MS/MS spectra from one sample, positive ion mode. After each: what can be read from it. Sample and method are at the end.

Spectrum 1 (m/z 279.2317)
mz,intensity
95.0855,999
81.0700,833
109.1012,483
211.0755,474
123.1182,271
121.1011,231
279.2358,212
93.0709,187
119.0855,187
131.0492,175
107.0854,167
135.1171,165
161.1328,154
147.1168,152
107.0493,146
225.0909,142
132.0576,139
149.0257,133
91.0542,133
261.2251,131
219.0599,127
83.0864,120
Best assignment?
Ion formula C18H31O2+; adduct and structure open. RT = 4.2 min.
Peak formulas, by exact mass: 81.0700 C6H9+ loss of C12H22O2 | 83.0864 C6H11+ loss of C12H20O2 | 91.0542 C7H7+ loss of C11H24O2 | 93.0709 C7H9+ loss of C11H22O2 | 95.0855 C7H11+ loss of C11H20O2 | 107.0493 C7H7O+ loss of C11H24O | 107.0854 C8H11+ loss of C10H20O2 | 109.1012 C8H13+ loss of C10H18O2 | 119.0855 C9H11+ loss of C9H20O2 | 121.1011 C9H13+ loss of C9H18O2 | 135.1171 C10H15+ loss of C8H16O2 | 147.1168 C11H15+ loss of C7H16O2 | 161.1328 C12H17+ loss of C6H14O2

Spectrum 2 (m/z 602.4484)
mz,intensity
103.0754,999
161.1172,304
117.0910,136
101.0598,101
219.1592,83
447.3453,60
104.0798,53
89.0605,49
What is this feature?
Ion C29H64NO11+, likely [M+NH4]+ of C29H60O11; structure open. Likely class: Organooxygen compounds. RT = 4.2 min.
Ranked candidates for C29H60O11 [M+NH4]+: CC(O)COC(C)COC(C)COC(C)COC(C)COC(C)COC(C)COC(C)COC(C)COCCO (in silico), p=0.12 | CCOCC(O)COC(C)COC(C)COC(C)COC(C)COC(C)COC(C)COC(C)COC(C)CO, p=0.05 | CC(CO)OCC(C)OCC(C)OCC(C)OCC(C)OCC(C)OCC(C)OCC(C)OCC(C)OCCO (in silico), p=0.04 | other, p=0.79
Peak formulas, by exact mass: 89.0605 C4H9O2+ | 101.0598 C5H9O2+ | 103.0754 C5H11O2+ | 117.0910 C6H13O2+ | 161.1172 C8H17O3+ | 219.1592 C11H23O4+

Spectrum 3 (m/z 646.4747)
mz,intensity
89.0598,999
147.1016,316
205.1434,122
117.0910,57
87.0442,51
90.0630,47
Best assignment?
Ion C31H68NO12+, likely [M+NH4]+ of C31H64O12; structure open. RT = 4.2 min.
Ranked candidates for C31H64O12 [M+NH4]+: CC(CO)OCC(C)OCC(C)OCC(C)OCC(C)OCC(C)OCC(C)OCC(C)OCC(C)OCCOCCO (in silico), p=0.13 | COCC(O)COC(C)COC(C)COC(C)COC(C)COC(C)COC(C)COC(C)COC(C)COC(C)CO, p=0.06 | CC(O)COC(C)COC(C)COC(C)COC(C)COC(C)COC(C)COC(C)COC(C)COCCOCCO (in silico), p=0.03 | other, p=0.78
Peak formulas, by exact mass: 87.0442 C4H7O2+ | 89.0598 C4H9O2+ | 117.0910 C6H13O2+ | 147.1016 C7H15O3+ | 205.1434 C10H21O4+

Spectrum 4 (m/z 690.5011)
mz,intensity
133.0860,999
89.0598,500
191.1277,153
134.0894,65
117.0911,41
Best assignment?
Ion C33H72NO13+, likely [M+NH4]+ of C33H68O13; structure open. Likely class: Organooxygen compounds. RT = 4.2 min.
Peak formulas, by exact mass: 89.0598 C4H9O2+ | 117.0911 C6H13O2+ | 133.0860 C6H13O3+ | 191.1277 C9H19O4+

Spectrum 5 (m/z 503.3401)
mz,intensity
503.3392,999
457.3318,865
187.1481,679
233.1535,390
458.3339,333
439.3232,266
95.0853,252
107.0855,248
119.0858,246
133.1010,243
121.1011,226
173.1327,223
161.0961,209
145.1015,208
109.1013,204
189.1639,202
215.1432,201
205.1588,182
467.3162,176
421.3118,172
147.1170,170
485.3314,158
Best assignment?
Ion C30H47O6+, likely [M+H]+ of C30H46O6; structure open. RT = 4.2 min.
Peak formulas, by exact mass: 95.0853 C7H11+ | 107.0855 C8H11+ | 109.1013 C8H13+ | 119.0858 C9H11+ | 121.1011 C9H13+ | 133.1010 C10H13+ | 145.1015 C11H13+ | 147.1170 C11H15+ | 161.0961 C11H13O+ | 173.1327 C13H17+ | 187.1481 C14H19+ | 189.1639 C14H21+ | 205.1588 C14H21O+ | 215.1432 C15H19O+ | 233.1535 C15H21O2+ | 457.3318 C29H45O4+ loss of CH2O2 | 467.3162 C30H43O4+ loss of 2 H2O | 503.3392 precursor

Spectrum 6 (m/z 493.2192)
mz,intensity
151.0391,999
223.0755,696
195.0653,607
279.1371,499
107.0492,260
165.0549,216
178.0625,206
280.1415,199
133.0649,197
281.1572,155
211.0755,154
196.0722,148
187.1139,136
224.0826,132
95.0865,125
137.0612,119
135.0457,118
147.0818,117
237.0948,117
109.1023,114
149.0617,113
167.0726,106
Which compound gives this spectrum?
Unknown. RT = 4.3 min

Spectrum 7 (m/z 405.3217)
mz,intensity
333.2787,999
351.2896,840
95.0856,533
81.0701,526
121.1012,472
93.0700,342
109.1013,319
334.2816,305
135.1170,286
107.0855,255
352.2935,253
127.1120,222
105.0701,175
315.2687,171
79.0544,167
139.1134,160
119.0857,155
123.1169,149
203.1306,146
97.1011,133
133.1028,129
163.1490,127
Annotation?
Ion C22H45O6+, likely [M+H]+ of C22H44O6; structure open. Likely class: Fatty Acyls. RT = 4.3 min.
Ranked candidates for C22H44O6 [M+H]+: CCCCCCCC(O)C(O)CCC(O)C(O)CCCCCCCCC(=O)O (in silico), p=0.07 | 3,5,10,14,15-pentahydroxy-12,16-dimethylicosan-2-one, CCCCC(C)C(O)C(O)CC(C)CC(O)CCCCC(O)CC(O)C(C)=O, p=0.07 | 9,10,12,13-tetrahydroxydocosanoic acid, CCCCCCCCCC(O)C(O)CC(O)C(O)CCCCCCCC(=O)O, p=0.07 | other, p=0.79
Peak formulas, by exact mass: 79.0544 C6H7+ | 81.0701 C6H9+ | 93.0700 C7H9+ | 95.0856 C7H11+ | 97.1011 C7H13+ | 105.0701 C8H9+ | 107.0855 C8H11+ | 109.1013 C8H13+ | 119.0857 C9H11+ | 121.1012 C9H13+ | 123.1169 C9H15+ | 127.1120 C8H15O+ | 135.1170 C10H15+ | 163.1490 C12H19+ | 315.2687 C22H35O+ loss of H10O5 | 333.2787 C22H37O2+ loss of H8O4 | 351.2896 C22H39O3+ loss of 3 H2O

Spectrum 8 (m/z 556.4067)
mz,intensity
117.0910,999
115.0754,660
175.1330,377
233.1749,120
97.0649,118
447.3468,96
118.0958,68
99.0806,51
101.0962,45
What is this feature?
Ion C27H58NO10+, likely [M+NH4]+ of C27H54O10; structure open. RT = 4.3 min.
Peak formulas, by exact mass: 97.0649 C6H9O+ | 99.0806 C6H11O+ | 101.0962 C6H13O+ | 115.0754 C6H11O2+ | 117.0910 C6H13O2+ | 175.1330 C9H19O3+ | 233.1749 C12H25O4+

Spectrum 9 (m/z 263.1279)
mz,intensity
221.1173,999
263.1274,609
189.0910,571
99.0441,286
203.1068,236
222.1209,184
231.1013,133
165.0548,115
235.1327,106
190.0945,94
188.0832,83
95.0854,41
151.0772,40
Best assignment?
Ion formula C15H19O4+; adduct and structure open. RT = 4.3 min.
Peak formulas, by exact mass: 95.0854 C7H11+ loss of C8H8O4 | 99.0441 C5H7O2+ loss of C10H12O2 | 165.0548 C9H9O3+ loss of C6H10O | 189.0910 C12H13O2+ loss of C3H6O2 | 203.1068 C13H15O2+ loss of C2H4O2 | 221.1173 C13H17O3+ loss of C2H2O | 231.1013 C14H15O3+ loss of CH4O | 235.1327 C14H19O3+ loss of CO | 263.1274 precursor

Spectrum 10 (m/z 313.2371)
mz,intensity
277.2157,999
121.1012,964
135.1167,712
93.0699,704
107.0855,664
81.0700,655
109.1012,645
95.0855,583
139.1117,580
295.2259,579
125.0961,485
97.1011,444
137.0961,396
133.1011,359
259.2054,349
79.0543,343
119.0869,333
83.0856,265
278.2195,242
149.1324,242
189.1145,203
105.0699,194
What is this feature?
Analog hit: FA 18:2;O3 | [M+H-H2O]+ | delta +2.0157 | +H2. Ion formula C18H33O4+. Treat the relationship as a lead only. RT = 4.4 min.
Peak formulas, by exact mass: 79.0543 C6H7+ | 81.0700 C6H9+ | 83.0856 C6H11+ | 93.0699 C7H9+ | 95.0855 C7H11+ | 97.1011 C7H13+ | 105.0699 C8H9+ | 107.0855 C8H11+ | 109.1012 C8H13+ | 121.1012 C9H13+ loss of C9H20O4 | 125.0961 C8H13O+ loss of C10H20O3 | 133.1011 C10H13+ loss of C8H20O4 | 135.1167 C10H15+ loss of C8H18O4 | 137.0961 C9H13O+ loss of C9H20O3 | 139.1117 C9H15O+ loss of C9H18O3 | 149.1324 C11H17+ loss of C7H16O4 | 259.2054 C18H27O+ loss of 3 H2O | 277.2157 C18H29O2+ loss of 2 H2O | 295.2259 C18H31O3+ loss of H2O

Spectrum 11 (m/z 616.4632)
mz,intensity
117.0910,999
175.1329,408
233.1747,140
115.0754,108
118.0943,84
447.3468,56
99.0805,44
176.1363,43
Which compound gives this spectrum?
[M+NH4]+ of C30H62O11: PPG (10), CC(O)COC(C)COC(C)COC(C)COC(C)COC(C)COC(C)COC(C)COC(C)COC(C)CO, or an isomer much like it. Likely class: Organooxygen compounds. RT = 4.4 min.
Ranked candidates for C30H62O11 [M+NH4]+: PPG (10), CC(O)COC(C)COC(C)COC(C)COC(C)COC(C)COC(C)COC(C)COC(C)COC(C)CO, p=0.48 | CC(O)COC(C)COC(C)COC(C)COC(C)COCC(C)OCC(C)OCC(C)OCC(C)OCC(C)O, p=0.10 | other, p=0.42
Peak formulas, by exact mass: 99.0805 C6H11O+ | 115.0754 C6H11O2+ | 117.0910 C6H13O2+ | 175.1329 C9H19O3+ | 233.1747 C12H25O4+

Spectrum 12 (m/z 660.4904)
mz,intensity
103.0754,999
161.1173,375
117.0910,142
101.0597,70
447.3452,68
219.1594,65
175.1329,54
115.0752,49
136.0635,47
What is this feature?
Ion C32H70NO12+, likely [M+NH4]+ of C32H66O12; structure open. RT = 4.5 min.
Ranked candidates for C32H66O12 [M+NH4]+: CC(O)COC(C)COC(C)COC(C)COC(C)COC(C)COC(C)COC(C)COC(C)COC(C)COCCO (in silico), p=0.08 | CC(CO)OCC(C)OCC(C)OCC(C)OCC(C)OCC(C)OCC(C)OCC(C)OCC(C)OCC(C)OCCO (in silico), p=0.04 | CCOCC(O)COC(C)COC(C)COC(C)COC(C)COC(C)COC(C)COC(C)COC(C)COC(C)CO, p=0.04 | COCCOCCOC(C)COC(C)COC(C)COC(C)COC(C)COC(C)COC(C)COC(C)COCCOC (in silico), p=0.03 | other, p=0.81
Peak formulas, by exact mass: 101.0597 C5H9O2+ | 103.0754 C5H11O2+ | 115.0752 C6H11O2+ | 117.0910 C6H13O2+ | 161.1173 C8H17O3+ | 175.1329 C9H19O3+ | 219.1594 C11H23O4+

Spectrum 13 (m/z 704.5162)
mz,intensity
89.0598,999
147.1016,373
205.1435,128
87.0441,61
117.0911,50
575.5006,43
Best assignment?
Ion C34H74NO13+, likely [M+NH4]+ of C34H70O13; structure open. Likely class: Organooxygen compounds. RT = 4.5 min.
Peak formulas, by exact mass: 87.0441 C4H7O2+ | 89.0598 C4H9O2+ | 117.0911 C6H13O2+ | 147.1016 C7H15O3+ | 205.1435 C10H21O4+

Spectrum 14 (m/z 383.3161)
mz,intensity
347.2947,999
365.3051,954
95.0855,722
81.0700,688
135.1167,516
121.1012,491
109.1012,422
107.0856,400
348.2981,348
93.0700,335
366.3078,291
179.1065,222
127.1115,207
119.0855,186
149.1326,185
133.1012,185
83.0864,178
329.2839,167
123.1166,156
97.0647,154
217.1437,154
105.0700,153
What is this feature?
Ion C23H43O4+, likely [M+H]+ of C23H42O4; structure open. RT = 4.5 min.
Peak formulas, by exact mass: 81.0700 C6H9+ | 83.0864 C6H11+ | 93.0700 C7H9+ | 95.0855 C7H11+ | 97.0647 C6H9O+ | 105.0700 C8H9+ | 107.0856 C8H11+ | 109.1012 C8H13+ | 119.0855 C9H11+ | 121.1012 C9H13+ | 123.1166 C9H15+ | 127.1115 C8H15O+ | 133.1012 C10H13+ | 135.1167 C10H15+ | 149.1326 C11H17+ | 179.1065 C11H15O2+ | 217.1437 C11H21O4+ loss of C12H22 | 329.2839 C23H37O+ loss of 3 H2O | 347.2947 C23H39O2+ loss of 2 H2O | 365.3051 C23H41O3+ loss of H2O

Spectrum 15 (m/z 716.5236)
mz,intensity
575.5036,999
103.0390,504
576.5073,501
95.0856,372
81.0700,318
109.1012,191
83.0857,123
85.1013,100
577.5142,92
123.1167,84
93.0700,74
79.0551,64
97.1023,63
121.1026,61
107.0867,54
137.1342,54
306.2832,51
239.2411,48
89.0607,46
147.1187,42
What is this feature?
phosphatidylethanolamine; PE 34:2; C39H74NO8P; [M+H]+. RT = 4.6 min.
Peak formulas, by exact mass: 79.0551 C6H7+ | 81.0700 C6H9+ | 83.0857 C6H11+ | 85.1013 C6H13+ | 93.0700 C7H9+ | 95.0856 C7H11+ | 103.0390 C4H7O3+ | 109.1012 C8H13+ | 123.1167 C9H15+ | 575.5036 C37H67O4+ loss of C2H8NO4P

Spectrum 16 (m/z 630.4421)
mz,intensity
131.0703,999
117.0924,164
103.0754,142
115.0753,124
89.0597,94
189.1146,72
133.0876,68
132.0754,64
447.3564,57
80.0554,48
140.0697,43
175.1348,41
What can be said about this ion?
Ion C30H64NO12+, likely [M+NH4]+ of C30H60O12; structure open. RT = 4.6 min.
Ranked candidates for C30H60O12 [M+NH4]+: CC(O)COC(C)COC(C)COC(C)COC(C)COC(C)COC(C)COC(C)COC(C)COC(C)C(=O)O (in silico), p=0.09 | CC(O)COC(C)COC(C)COC(C)COC(C)COC(C)COC(C)COC(C)COC(C)COCCC(=O)O, p=0.06 | other, p=0.85
Peak formulas, by exact mass: 89.0597 C4H9O2+ | 103.0754 C5H11O2+ | 115.0753 C6H11O2+ | 131.0703 C6H11O3+

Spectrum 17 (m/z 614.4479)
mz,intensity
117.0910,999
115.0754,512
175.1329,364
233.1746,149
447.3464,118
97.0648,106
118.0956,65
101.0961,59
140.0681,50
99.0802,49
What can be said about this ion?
Ion C30H64NO11+, likely [M+NH4]+ of C30H60O11; structure open. RT = 4.6 min.
Ranked candidates for C30H60O11 [M+NH4]+: CC(O)COC(C)COC(C)COC(C)COC(C)COC(C)COC(C)COC(C)COC(C)COCC1CO1 (in silico), p=0.14 | CC(CO)OCC(C)OCC(C)OCC(C)OCC(C)OCC(C)OCC(C)OCC(C)OCC(C)OCC1CO1 (in silico), p=0.03 | other, p=0.83
Peak formulas, by exact mass: 97.0648 C6H9O+ | 99.0802 C6H11O+ | 101.0961 C6H13O+ | 115.0754 C6H11O2+ | 117.0910 C6H13O2+ | 175.1329 C9H19O3+ | 233.1746 C12H25O4+

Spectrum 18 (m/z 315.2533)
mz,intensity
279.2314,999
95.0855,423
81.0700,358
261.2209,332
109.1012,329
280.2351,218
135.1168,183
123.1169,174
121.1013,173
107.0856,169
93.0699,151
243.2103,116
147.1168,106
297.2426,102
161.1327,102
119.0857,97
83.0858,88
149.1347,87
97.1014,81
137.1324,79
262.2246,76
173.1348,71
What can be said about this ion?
Ion C18H35O4+, likely [M+H]+ of C18H34O4; structure open. RT = 4.7 min.
Ranked candidates for C18H34O4 [M+H]+: 18-hydroxy-(9,10)-epoxy-octadecanoate, O=C(O)CCCCCCCC1OC1CCCCCCCCO, p=0.10 | other, p=0.90
Peak formulas, by exact mass: 81.0700 C6H9+ | 83.0858 C6H11+ | 93.0699 C7H9+ | 95.0855 C7H11+ | 97.1014 C7H13+ | 107.0856 C8H11+ | 109.1012 C8H13+ | 119.0857 C9H11+ loss of C9H24O4 | 121.1013 C9H13+ loss of C9H22O4 | 123.1169 C9H15+ loss of C9H20O4 | 135.1168 C10H15+ loss of C8H20O4 | 137.1324 C10H17+ loss of C8H18O4 | 147.1168 C11H15+ loss of C7H20O4 | 161.1327 C12H17+ loss of C6H18O4 | 243.2103 C18H27+ loss of H8O4 | 261.2209 C18H29O+ loss of 3 H2O | 279.2314 C18H31O2+ loss of 2 H2O | 297.2426 C18H33O3+ loss of H2O

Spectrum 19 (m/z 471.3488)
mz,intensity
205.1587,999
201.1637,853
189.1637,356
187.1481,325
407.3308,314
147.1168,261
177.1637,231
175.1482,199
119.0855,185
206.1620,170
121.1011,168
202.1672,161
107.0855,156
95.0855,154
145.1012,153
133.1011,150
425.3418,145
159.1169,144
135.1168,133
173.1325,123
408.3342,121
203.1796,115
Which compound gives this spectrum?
Ion formula C30H47O4+; adduct and structure open. Likely class: Prenol lipids. RT = 4.8 min.
Ranked candidates: euscaphic acid, CC1CCC2(C(=O)O)CCC3(C)C(=CCC4C5(C)CC(O)C(O)C(C)(C)C5CCC43C)C2C1(C)O as [M+H-H2O]+, p=0.30 | Goreishic acid I, CC1=C2C3=CCC4C5(C)CC(O)C(O)C(C)(C)C5CCC4(C)C3(C)CCC2(C(=O)O)CCC1C as [M+H]+, p=0.04 | 3-Oxopomolic acid, CC1CCC2(C(=O)O)CCC3(C)C(=CCC4C5(C)CCC(=O)C(C)(C)C5CCC43C)C2C1(C)O as [M+H]+, p=0.03 | other, p=0.63
Peak formulas, by exact mass: 95.0855 C7H11+ | 107.0855 C8H11+ | 119.0855 C9H11+ | 121.1011 C9H13+ | 133.1011 C10H13+ | 135.1168 C10H15+ | 145.1012 C11H13+ | 147.1168 C11H15+ | 159.1169 C12H15+ | 173.1325 C13H17+ | 175.1482 C13H19+ | 177.1637 C13H21+ | 187.1481 C14H19+ | 189.1637 C14H21+ | 201.1637 C15H21+ | 203.1796 C15H23+ | 205.1587 C14H21O+ | 407.3308 C29H43O+ loss of CH2O2 + H2O | 425.3418 C29H45O2+ loss of CH2O2

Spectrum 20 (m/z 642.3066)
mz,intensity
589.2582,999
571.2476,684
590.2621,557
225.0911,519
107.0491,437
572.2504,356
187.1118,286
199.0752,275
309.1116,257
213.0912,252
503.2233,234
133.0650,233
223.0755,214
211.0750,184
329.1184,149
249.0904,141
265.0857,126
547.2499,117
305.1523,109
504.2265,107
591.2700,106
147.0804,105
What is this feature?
Unassigned. RT = 4.8 min

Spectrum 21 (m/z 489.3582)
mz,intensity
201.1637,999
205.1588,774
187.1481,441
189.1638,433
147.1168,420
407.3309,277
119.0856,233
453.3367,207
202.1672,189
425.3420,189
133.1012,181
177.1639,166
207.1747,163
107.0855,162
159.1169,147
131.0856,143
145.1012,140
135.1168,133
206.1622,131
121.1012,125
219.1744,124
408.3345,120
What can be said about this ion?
euscaphic acid, C30H48O5, [M+H]+, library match (level 2). SMILES OC1CC2(C)C(CCC3(C)C2CC=C2C4C(C(=O)O)(CCC(C)C4(C)O)CCC23C)C(C)(C)C1O Could also be arjunic acid (CC1(C)CCC2(C(=O)O)CCC3(C)C(=CCC4C5(C)CC(O)C(O)C(C)(C)C5CCC43C)C2C1O). Class: Prenol lipids. RT = 4.8 min.
Peak formulas, by exact mass: 107.0855 C8H11+ | 119.0856 C9H11+ | 121.1012 C9H13+ | 131.0856 C10H11+ | 133.1012 C10H13+ | 135.1168 C10H15+ | 145.1012 C11H13+ | 147.1168 C11H15+ | 159.1169 C12H15+ | 177.1639 C13H21+ | 187.1481 C14H19+ | 189.1638 C14H21+ | 201.1637 C15H21+ | 205.1588 C14H21O+ | 207.1747 C14H23O+ | 219.1744 C15H23O+ | 407.3309 C29H43O+ loss of CH6O4 | 425.3420 C29H45O2+ loss of CH2O2 + H2O | 453.3367 C30H45O3+ loss of 2 H2O

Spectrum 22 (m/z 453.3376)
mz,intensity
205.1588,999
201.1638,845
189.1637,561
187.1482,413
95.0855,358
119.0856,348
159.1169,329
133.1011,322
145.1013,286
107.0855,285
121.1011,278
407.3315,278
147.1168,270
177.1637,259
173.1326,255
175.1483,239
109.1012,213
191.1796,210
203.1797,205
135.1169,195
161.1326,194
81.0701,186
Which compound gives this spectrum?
Ion formula C30H45O3+; adduct and structure open. Likely class: Prenol lipids. RT = 4.8 min.
Peak formulas, by exact mass: 81.0701 C6H9+ | 95.0855 C7H11+ | 107.0855 C8H11+ | 109.1012 C8H13+ | 119.0856 C9H11+ | 121.1011 C9H13+ | 133.1011 C10H13+ | 135.1169 C10H15+ | 145.1013 C11H13+ | 147.1168 C11H15+ | 159.1169 C12H15+ | 161.1326 C12H17+ | 173.1326 C13H17+ | 175.1483 C13H19+ | 177.1637 C13H21+ | 187.1482 C14H19+ | 189.1637 C14H21+ | 191.1796 C14H23+ | 201.1638 C15H21+ | 203.1797 C15H23+ | 205.1588 C14H21O+ | 407.3315 C29H43O+ loss of CH2O2

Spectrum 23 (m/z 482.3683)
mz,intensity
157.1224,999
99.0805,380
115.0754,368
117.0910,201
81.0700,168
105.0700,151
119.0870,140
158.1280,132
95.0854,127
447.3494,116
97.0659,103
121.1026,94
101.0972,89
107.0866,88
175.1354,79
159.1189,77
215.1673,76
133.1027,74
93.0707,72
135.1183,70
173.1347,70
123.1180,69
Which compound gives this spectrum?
Ion C24H52NO8+, likely [M+NH4]+ of C24H48O8; structure open. RT = 4.8 min.
Peak formulas, by exact mass: 81.0700 C6H9+ | 93.0707 C7H9+ | 95.0854 C7H11+ | 99.0805 C6H11O+ | 105.0700 C8H9+ | 115.0754 C6H11O2+ | 117.0910 C6H13O2+ | 157.1224 C9H17O2+

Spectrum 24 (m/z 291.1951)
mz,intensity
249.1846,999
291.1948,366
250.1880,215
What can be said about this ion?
Ion formula C18H27O3+; adduct and structure open. RT = 5.1 min.
Peak formulas, by exact mass: 249.1846 C16H25O2+ loss of C2H2O | 291.1948 precursor

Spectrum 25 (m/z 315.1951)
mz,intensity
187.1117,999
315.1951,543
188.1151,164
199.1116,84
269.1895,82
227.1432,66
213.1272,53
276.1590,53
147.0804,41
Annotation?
[M+H]+, C20H26O3, CC(C)c1ccc2c(c1)C(=O)CC1C(C)(C(=O)O)CCCC21C, 1,4a-dimethyl-9-oxo-7-propan-2-yl-3,4,10,10a-tetrahydro-2H-phenanthrene-1-carboxylic acid [level 2]. RT = 5.1 min.
Peak formulas, by exact mass: 147.0804 C10H11O+ loss of C10H16O2 | 187.1117 C13H15O+ loss of C7H12O2 | 199.1116 C14H15O+ loss of C6H12O2 | 213.1272 C15H17O+ loss of C5H10O2 | 227.1432 C16H19O+ loss of C4H8O2 | 269.1895 C19H25O+ loss of CH2O2 | 315.1951 precursor

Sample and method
Species: Zea mays with Bacillus subtilis
MS platform: Q-Exactive
Preparation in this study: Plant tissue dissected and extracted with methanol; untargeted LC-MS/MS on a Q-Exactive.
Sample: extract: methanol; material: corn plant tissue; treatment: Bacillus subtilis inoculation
Project: Corn-Bacillus Interaction V
